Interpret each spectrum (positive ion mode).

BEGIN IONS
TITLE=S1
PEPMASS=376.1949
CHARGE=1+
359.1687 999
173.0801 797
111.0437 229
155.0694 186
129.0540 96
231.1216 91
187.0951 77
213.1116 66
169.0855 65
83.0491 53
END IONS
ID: Peaks explained: 359.1687 C17H27O8+, 173.0801 C8H13O4+, 155.0694 C8H11O3+, 111.0437 C6H7O2+. Ion C17H30NO8+, likely [M+NH4]+ of C17H26O8; structure open. Eluted at 8.3 min.

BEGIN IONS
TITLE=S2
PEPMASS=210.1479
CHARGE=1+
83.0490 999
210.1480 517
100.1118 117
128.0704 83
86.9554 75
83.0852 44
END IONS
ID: Peaks explained: 128.0704 C6H10NO2+, 100.1118 C6H14N+, 83.0852 C6H11+, 83.0490 C5H7O+. The ion is C12H20NO2+. Eluted at 8.3 min.

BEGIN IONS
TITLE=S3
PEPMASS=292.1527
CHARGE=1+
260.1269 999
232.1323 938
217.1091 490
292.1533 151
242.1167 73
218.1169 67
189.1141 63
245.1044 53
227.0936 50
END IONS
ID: Fragment formulas: 260.1269 C15H18NO3+, 242.1167 C15H16NO2+, 232.1323 C14H18NO2+. The ion is C16H22NO4+. Eluted at 8.4 min.

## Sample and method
Source given for the study: environmental samples
Acquired on: Q Exactive
This injection: setting: Amazon rain-forest soil; method: C18 reverse phase, positive mode, Q Exactive; material: soil dissolved organic matter; extract: solid phase extraction (PPL), methanol
Title: Soil DOM
Accession: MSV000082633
